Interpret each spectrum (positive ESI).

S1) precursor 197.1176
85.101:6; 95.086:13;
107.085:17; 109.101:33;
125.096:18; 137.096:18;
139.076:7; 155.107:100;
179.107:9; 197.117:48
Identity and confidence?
Composition C11H17O3+; not identified further. Retention 2.9 min.
Peak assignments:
  197.117: C11H17O3+ precursor
  179.107: C11H15O2+
  155.107: C9H15O2+
  139.076: C8H11O2+
  137.096: C9H13O+
  125.096: C8H13O+
  109.101: C8H13+
  107.085: C8H11+
  95.086: C7H11+
  85.101: C6H13+

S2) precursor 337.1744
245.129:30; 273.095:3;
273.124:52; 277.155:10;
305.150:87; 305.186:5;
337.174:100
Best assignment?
No confident match or formula. Retention 3.0 min.

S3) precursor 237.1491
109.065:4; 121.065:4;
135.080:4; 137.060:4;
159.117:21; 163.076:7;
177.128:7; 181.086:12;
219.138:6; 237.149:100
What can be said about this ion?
Composition C14H21O3+; not identified further. Retention 3.2 min.
Peak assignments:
  237.149: C14H21O3+ precursor
  219.138: C14H19O2+
  181.086: C10H13O3+
  177.128: C12H17O+
  163.076: C10H11O2+
  159.117: C12H15+
  137.060: C8H9O2+
  135.080: C9H11O+
  121.065: C8H9O+
  109.065: C7H9O+

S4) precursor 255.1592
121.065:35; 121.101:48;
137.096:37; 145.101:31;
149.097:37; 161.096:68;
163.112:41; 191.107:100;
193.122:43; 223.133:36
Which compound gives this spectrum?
Composition C14H23O4+; not identified further. Retention 3.7 min.
Peak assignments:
  223.133: C13H19O3+
  193.122: C12H17O2+
  191.107: C12H15O2+
  163.112: C11H15O+
  161.096: C11H13O+
  149.097: C10H13O+
  145.101: C11H13+
  137.096: C9H13O+
  121.101: C9H13+
  121.065: C8H9O+
Possible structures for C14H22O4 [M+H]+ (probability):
  COC=CC12CCC(C(OCOC)C1=O)C2(C)C (7%)
  COC1(OC)CCC2=C(C)C(=O)CCC2(CO)C1 (4%)
  not listed (89%)

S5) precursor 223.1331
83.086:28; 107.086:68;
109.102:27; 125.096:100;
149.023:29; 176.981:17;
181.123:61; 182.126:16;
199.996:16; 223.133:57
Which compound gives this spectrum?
Composition C13H19O3+; not identified further. Retention 3.8 min.
Peak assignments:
  223.133: C13H19O3+ precursor
  181.123: C11H17O2+
  125.096: C8H13O+
  109.102: C8H13+
  107.086: C8H11+
  83.086: C6H11+

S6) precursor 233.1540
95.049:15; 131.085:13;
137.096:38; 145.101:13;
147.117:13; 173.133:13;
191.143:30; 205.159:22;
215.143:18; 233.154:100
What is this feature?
Composition C15H21O2+; not identified further. Retention 4.0 min.
Peak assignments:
  233.154: C15H21O2+ precursor
  215.143: C15H19O+
  205.159: C14H21O+
  191.143: C13H19O+
  173.133: C13H17+
  147.117: C11H15+
  145.101: C11H13+
  137.096: C9H13O+
  131.085: C10H11+
  95.049: C6H7O+

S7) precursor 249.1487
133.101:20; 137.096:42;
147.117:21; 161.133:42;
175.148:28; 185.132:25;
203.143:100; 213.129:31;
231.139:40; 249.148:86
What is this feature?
Ion C15H21O3+, likely [M+H]+ of C15H20O3; structure open. Retention 4.0 min.
Peak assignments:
  249.148: C15H21O3+ precursor
  231.139: C15H19O2+
  203.143: C14H19O+
  185.132: C14H17+
  175.148: C13H19+
  161.133: C12H17+
  147.117: C11H15+
  137.096: C9H13O+
  133.101: C10H13+

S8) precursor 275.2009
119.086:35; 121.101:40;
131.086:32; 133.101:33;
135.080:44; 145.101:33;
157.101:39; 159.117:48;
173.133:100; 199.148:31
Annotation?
Composition C18H27O2+; not identified further. Retention 4.3 min.
Peak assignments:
  199.148: C15H19+
  173.133: C13H17+
  159.117: C12H15+
  157.101: C12H13+
  145.101: C11H13+
  135.080: C9H11O+
  133.101: C10H13+
  131.086: C10H11+
  121.101: C9H13+
  119.086: C9H11+

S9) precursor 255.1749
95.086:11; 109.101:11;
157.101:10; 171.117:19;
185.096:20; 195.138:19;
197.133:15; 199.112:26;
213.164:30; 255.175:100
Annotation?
Composition C18H23O+; not identified further. Retention 4.5 min.
Peak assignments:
  255.175: C18H23O+ precursor
  213.164: C16H21+
  199.112: C14H15O+
  197.133: C15H17+
  185.096: C13H13O+
  171.117: C13H15+
  157.101: C12H13+
  109.101: C8H13+
  95.086: C7H11+

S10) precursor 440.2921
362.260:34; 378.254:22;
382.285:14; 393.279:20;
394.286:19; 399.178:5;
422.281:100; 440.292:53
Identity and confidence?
Composition C26H38N3O3+; not identified further. Retention 4.6 min.
Peak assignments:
  440.292: C26H38N3O3+ precursor
  422.281: C26H36N3O2+
  394.286: C25H36N3O+
  393.279: C25H35N3O+•
  382.285: C24H36N3O+
  378.254: C24H32N3O+
  362.260: C24H32N3+

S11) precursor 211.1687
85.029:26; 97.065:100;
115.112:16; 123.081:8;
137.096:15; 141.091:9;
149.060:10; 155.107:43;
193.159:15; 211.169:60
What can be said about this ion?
Ion C13H23O2+, likely [M+H]+ of C13H22O2; structure open. Retention 4.6 min.
Peak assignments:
  211.169: C13H23O2+ precursor
  193.159: C13H21O+
  155.107: C9H15O2+
  141.091: C8H13O2+
  137.096: C9H13O+
  123.081: C8H11O+
  115.112: C7H15O+
  97.065: C6H9O+
  85.029: C4H5O2+
Possible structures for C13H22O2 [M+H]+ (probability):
  2-heptyl-6-methyl-2,3-dihydropyran-4-one, CCCCCCCC1CC(=O)C=C(C)O1 (22%)
  Cepanone, CCCCCCCCC1OC(C)=CC1=O (16%)
  not listed (62%)

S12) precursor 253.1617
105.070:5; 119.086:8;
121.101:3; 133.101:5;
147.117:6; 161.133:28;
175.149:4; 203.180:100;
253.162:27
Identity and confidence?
Composition C15H25OS+; not identified further. Retention 4.7 min.
Peak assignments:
  253.162: C15H25OS+ precursor
  203.180: C15H23+
  161.133: C12H17+
  147.117: C11H15+
  133.101: C10H13+
  119.086: C9H11+
  105.070: C8H9+

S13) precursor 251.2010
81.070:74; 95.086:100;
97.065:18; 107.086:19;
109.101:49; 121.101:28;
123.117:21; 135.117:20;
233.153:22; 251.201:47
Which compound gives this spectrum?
Composition C16H27O2+; not identified further. Retention 4.8 min.
Peak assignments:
  251.201: C16H27O2+ precursor
  135.117: C10H15+
  123.117: C9H15+
  121.101: C9H13+
  109.101: C8H13+
  107.086: C8H11+
  97.065: C6H9O+
  95.086: C7H11+
  81.070: C6H9+

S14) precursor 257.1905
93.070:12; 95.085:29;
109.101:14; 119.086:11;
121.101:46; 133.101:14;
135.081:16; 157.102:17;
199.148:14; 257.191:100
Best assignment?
Composition C18H25O+; not identified further. Likely class: Prenol lipids. Retention 4.9 min.
Peak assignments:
  257.191: C18H25O+ precursor
  199.148: C15H19+
  157.102: C12H13+
  135.081: C9H11O+
  133.101: C10H13+
  121.101: C9H13+
  119.086: C9H11+
  109.101: C8H13+
  95.085: C7H11+
  93.070: C7H9+

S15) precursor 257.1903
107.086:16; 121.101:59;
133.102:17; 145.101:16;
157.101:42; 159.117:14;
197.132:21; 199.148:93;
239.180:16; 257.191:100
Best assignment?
Composition C18H25O+; not identified further. Likely class: Prenol lipids. Retention 5.0 min.
Peak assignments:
  257.191: C18H25O+ precursor
  239.180: C18H23+
  199.148: C15H19+
  197.132: C15H17+
  159.117: C12H15+
  157.101: C12H13+
  145.101: C11H13+
  133.102: C10H13+
  121.101: C9H13+
  107.086: C8H11+

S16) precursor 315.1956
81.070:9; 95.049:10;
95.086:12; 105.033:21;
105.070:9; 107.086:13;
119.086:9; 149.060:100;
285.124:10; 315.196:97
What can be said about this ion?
Composition C20H27O3+; not identified further. Retention 5.0 min.
Peak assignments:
  315.196: C20H27O3+ precursor
  149.060: C9H9O2+
  119.086: C9H11+
  107.086: C8H11+
  105.070: C8H9+
  105.033: C7H5O+
  95.086: C7H11+
  95.049: C6H7O+
  81.070: C6H9+

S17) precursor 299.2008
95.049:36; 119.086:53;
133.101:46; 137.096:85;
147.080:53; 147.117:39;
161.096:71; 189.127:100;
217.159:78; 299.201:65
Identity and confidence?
Composition C20H27O2+; not identified further. Retention 5.0 min.
Peak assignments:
  299.201: C20H27O2+ precursor
  217.159: C15H21O+
  189.127: C13H17O+
  161.096: C11H13O+
  147.117: C11H15+
  147.080: C10H11O+
  137.096: C9H13O+
  133.101: C10H13+
  119.086: C9H11+
  95.049: C6H7O+

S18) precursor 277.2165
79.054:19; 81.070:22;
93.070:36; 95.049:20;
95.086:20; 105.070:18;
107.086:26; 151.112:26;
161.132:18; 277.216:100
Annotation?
Composition C18H29O2+; not identified further. Retention 5.3 min.
Peak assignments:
  277.216: C18H29O2+ precursor
  161.132: C12H17+
  151.112: C10H15O+
  107.086: C8H11+
  105.070: C8H9+
  95.086: C7H11+
  95.049: C6H7O+
  93.070: C7H9+
  81.070: C6H9+
  79.054: C6H7+

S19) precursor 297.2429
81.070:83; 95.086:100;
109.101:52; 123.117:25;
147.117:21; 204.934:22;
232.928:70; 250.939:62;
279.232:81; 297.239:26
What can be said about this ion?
Composition C18H33O3+; not identified further. Retention 5.4 min.
Peak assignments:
  279.232: C18H31O2+
  147.117: C11H15+
  123.117: C9H15+
  109.101: C8H13+
  95.086: C7H11+
  81.070: C6H9+

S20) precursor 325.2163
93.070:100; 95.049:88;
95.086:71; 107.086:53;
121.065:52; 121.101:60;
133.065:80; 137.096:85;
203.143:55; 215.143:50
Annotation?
Composition C22H29O2+; not identified further. Retention 5.4 min.
Peak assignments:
  215.143: C15H19O+
  203.143: C14H19O+
  137.096: C9H13O+
  133.065: C9H9O+
  121.101: C9H13+
  121.065: C8H9O+
  107.086: C8H11+
  95.086: C7H11+
  95.049: C6H7O+
  93.070: C7H9+

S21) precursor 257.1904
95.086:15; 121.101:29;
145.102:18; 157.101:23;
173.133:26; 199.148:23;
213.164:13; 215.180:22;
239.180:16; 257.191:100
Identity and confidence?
Composition C18H25O+; not identified further. Likely class: Prenol lipids. Retention 5.5 min.
Peak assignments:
  257.191: C18H25O+ precursor
  239.180: C18H23+
  215.180: C16H23+
  213.164: C16H21+
  199.148: C15H19+
  173.133: C13H17+
  157.101: C12H13+
  145.102: C11H13+
  121.101: C9H13+
  95.086: C7H11+

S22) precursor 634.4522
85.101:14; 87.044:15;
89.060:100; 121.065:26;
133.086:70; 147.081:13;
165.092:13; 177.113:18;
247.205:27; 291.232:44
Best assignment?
Nonoxynol-9, C33H60O10, [M+NH4]+, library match (level 2). SMILES CCCCCCCCCc1ccc(OCCOCCOCCOCCOCCOCCOCCOCCOCCO)cc1. Retention 5.5 min.
Peak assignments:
  291.232: C19H31O2+ (piece *CCOCCOc1ccc(CCCCCCCCC)cc1)
  247.205: C17H27O+ (piece *CCOc1ccc(CCCCCCCCC)cc1)
  177.113: C8H17O4+ (piece *CCOCCOCCOCCO)
  165.092: C10H13O2+
  147.081: C10H11O+
  133.086: C6H13O3+ (piece *CCOCCOCCO)
  121.065: C8H9O+
  89.060: C4H9O2+ (piece *CCOCCO)
  87.044: C4H7O2+
  85.101: C6H13+ (piece *CCCCCC)

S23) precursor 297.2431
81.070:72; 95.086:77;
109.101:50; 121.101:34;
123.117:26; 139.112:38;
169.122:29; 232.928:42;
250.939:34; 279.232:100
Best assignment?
Composition C18H33O3+; not identified further. Retention 5.5 min.
Peak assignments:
  279.232: C18H31O2+
  169.122: C10H17O2+
  139.112: C9H15O+
  123.117: C9H15+
  121.101: C9H13+
  109.101: C8H13+
  95.086: C7H11+
  81.070: C6H9+

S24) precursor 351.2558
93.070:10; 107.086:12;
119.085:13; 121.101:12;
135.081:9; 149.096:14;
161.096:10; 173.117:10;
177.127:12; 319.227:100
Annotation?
Composition C21H35O4+; not identified further. Retention 5.5 min.
Peak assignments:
  319.227: C20H31O3+
  177.127: C12H17O+
  173.117: C9H17O3+
  161.096: C11H13O+
  149.096: C10H13O+
  135.081: C9H11O+
  121.101: C9H13+
  119.085: C9H11+
  107.086: C8H11+
  93.070: C7H9+

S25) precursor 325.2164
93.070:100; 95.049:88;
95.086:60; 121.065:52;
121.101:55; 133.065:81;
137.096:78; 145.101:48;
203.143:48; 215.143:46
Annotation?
Composition C22H29O2+; not identified further. Retention 5.5 min.
Peak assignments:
  215.143: C15H19O+
  203.143: C14H19O+
  145.101: C11H13+
  137.096: C9H13O+
  133.065: C9H9O+
  121.101: C9H13+
  121.065: C8H9O+
  95.086: C7H11+
  95.049: C6H7O+
  93.070: C7H9+

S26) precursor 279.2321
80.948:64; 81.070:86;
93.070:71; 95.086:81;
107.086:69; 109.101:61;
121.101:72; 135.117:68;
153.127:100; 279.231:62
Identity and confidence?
Composition C18H31O2+; not identified further. Retention 5.6 min.
Peak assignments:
  279.231: C18H31O2+ precursor
  153.127: C10H17O+
  135.117: C10H15+
  121.101: C9H13+
  109.101: C8H13+
  107.086: C8H11+
  95.086: C7H11+
  93.070: C7H9+
  81.070: C6H9+

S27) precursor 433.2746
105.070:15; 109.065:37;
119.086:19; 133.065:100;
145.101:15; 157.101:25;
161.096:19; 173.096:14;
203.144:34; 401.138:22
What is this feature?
Composition C29H37O3+; not identified further. Retention 5.8 min.
Peak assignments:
  203.144: C14H19O+
  173.096: C12H13O+
  161.096: C11H13O+
  157.101: C12H13+
  145.101: C11H13+
  133.065: C9H9O+
  119.086: C9H11+
  109.065: C7H9O+
  105.070: C8H9+

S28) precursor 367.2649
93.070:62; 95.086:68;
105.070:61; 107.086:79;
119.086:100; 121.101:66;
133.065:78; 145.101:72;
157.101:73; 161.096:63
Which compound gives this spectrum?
Composition C25H35O2+; not identified further. Retention 6.1 min.
Peak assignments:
  161.096: C11H13O+
  157.101: C12H13+
  145.101: C11H13+
  133.065: C9H9O+
  121.101: C9H13+
  119.086: C9H11+
  107.086: C8H11+
  105.070: C8H9+
  95.086: C7H11+
  93.070: C7H9+

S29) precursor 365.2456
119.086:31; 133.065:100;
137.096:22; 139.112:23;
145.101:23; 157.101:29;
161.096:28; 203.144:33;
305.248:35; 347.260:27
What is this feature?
Ion C25H33O2+, likely [M+H]+ of C25H32O2; structure open. Likely class: Prenol lipids. Retention 6.4 min.
Peak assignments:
  203.144: C14H19O+
  161.096: C11H13O+
  157.101: C12H13+
  145.101: C11H13+
  139.112: C9H15O+
  137.096: C9H13O+
  133.065: C9H9O+
  119.086: C9H11+
Possible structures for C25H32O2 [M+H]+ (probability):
  CC(C=O)=CC=CC=C(C)C=CC=C(C)C=CC1=C(C)C(=O)CCC1(C)C (in silico) (9%)
  CC(C=CC1=C(O)CCCC1(C)C)=CC=CC(C)=Cc1ccc(O)c(C)c1 (4%)
  not listed (87%)

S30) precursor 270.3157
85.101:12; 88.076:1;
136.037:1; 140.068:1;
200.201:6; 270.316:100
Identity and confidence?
Composition C18H40N+; not identified further. Retention 6.4 min.
Peak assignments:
  270.316: C18H40N+ precursor
  85.101: C6H13+

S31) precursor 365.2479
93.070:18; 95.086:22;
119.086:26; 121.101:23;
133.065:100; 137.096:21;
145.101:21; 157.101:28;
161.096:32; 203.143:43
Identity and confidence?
Ion C25H33O2+, likely [M+H]+ of C25H32O2; structure open. Likely class: Prenol lipids. Retention 6.5 min.
Peak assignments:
  203.143: C14H19O+
  161.096: C11H13O+
  157.101: C12H13+
  145.101: C11H13+
  137.096: C9H13O+
  133.065: C9H9O+
  121.101: C9H13+
  119.086: C9H11+
  95.086: C7H11+
  93.070: C7H9+
Possible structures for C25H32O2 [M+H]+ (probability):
  CC(C=O)=CC=CC=C(C)C=CC=C(C)C=CC1=C(C)C(=O)CCC1(C)C (in silico) (9%)
  CC(C=CC1=C(O)CCCC1(C)C)=CC=CC(C)=Cc1ccc(O)c(C)c1 (4%)
  not listed (87%)

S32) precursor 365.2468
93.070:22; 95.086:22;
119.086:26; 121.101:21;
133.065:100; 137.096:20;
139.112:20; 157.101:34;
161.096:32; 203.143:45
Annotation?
Ion C25H33O2+, likely [M+H]+ of C25H32O2; structure open. Likely class: Prenol lipids. Retention 6.6 min.
Peak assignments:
  203.143: C14H19O+
  161.096: C11H13O+
  157.101: C12H13+
  139.112: C9H15O+
  137.096: C9H13O+
  133.065: C9H9O+
  121.101: C9H13+
  119.086: C9H11+
  95.086: C7H11+
  93.070: C7H9+
Possible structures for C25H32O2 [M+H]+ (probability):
  CC(C=O)=CC=CC=C(C)C=CC=C(C)C=CC1=C(C)C(=O)CCC1(C)C (in silico) (9%)
  CC(C=CC1=C(O)CCCC1(C)C)=CC=CC(C)=Cc1ccc(O)c(C)c1 (4%)
  not listed (87%)

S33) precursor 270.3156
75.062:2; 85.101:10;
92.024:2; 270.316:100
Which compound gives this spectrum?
Composition C18H40N+; not identified further. Retention 6.7 min.
Peak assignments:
  270.316: C18H40N+ precursor
  85.101: C6H13+

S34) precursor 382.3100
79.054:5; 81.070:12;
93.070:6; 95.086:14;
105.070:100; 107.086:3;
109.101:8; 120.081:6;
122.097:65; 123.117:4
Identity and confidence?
Ion C26H40NO+, likely [M+H]+ of C26H39NO; structure open. Likely class: Fatty Acyls. Retention 7.3 min.
Peak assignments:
  122.097: C8H12N+
  120.081: C8H10N+
  109.101: C8H13+
  105.070: C8H9+
  95.086: C7H11+
  93.070: C7H9+
  81.070: C6H9+
  79.054: C6H7+

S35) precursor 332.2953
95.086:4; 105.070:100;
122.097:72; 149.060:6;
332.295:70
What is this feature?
Composition C22H38NO+; not identified further. Retention 7.3 min.
Peak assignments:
  332.295: C22H38NO+ precursor
  122.097: C8H12N+
  105.070: C8H9+

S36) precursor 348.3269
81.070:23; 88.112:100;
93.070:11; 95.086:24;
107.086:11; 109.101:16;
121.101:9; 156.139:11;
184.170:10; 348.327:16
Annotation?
Composition C23H42NO+; not identified further. Retention 7.5 min.
Peak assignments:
  348.327: C23H42NO+ precursor
  184.170: C11H22NO+
  156.139: C9H18NO+
  121.101: C9H13+
  109.101: C8H13+
  107.086: C8H11+
  95.086: C7H11+
  93.070: C7H9+
  88.112: C5H14N+
  81.070: C6H9+

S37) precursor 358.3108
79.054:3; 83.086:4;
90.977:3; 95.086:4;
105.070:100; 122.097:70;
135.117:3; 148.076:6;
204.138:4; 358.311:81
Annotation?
Ion C24H40NO+, likely [M+H]+ of C24H39NO; structure open. Retention 7.7 min.
Peak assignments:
  358.311: C24H40NO+ precursor
  148.076: C9H10NO+
  122.097: C8H12N+
  105.070: C8H9+
  95.086: C7H11+
  83.086: C6H11+

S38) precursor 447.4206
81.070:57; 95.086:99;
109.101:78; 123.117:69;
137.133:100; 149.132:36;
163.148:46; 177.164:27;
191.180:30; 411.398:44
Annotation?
Ion C30H55O2+, likely [M+H]+ of C30H54O2; structure open. Retention 8.1 min.
Peak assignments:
  411.398: C30H51+
  191.180: C14H23+
  177.164: C13H21+
  163.148: C12H19+
  149.132: C11H17+
  137.133: C10H17+
  123.117: C9H15+
  109.101: C8H13+
  95.086: C7H11+
  81.070: C6H9+
Possible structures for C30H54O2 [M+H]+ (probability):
  CC(=CCCC1C(C)(O)CCC2C(C)(C)CCCC21C)CCC1C(C)(C)CCCC1(C)O (11%)
  CC1(C)CCCC2(C)C1CCC(C)(O)C2CCC1C(C)(O)CCC2C(C)(C)CCCC21C (5%)
  not listed (84%)

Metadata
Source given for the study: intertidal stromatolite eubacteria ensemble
Mass spectrometer: Q Exactive
Preparation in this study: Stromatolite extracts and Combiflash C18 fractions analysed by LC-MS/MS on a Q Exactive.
Setting: intertidal pool
Title: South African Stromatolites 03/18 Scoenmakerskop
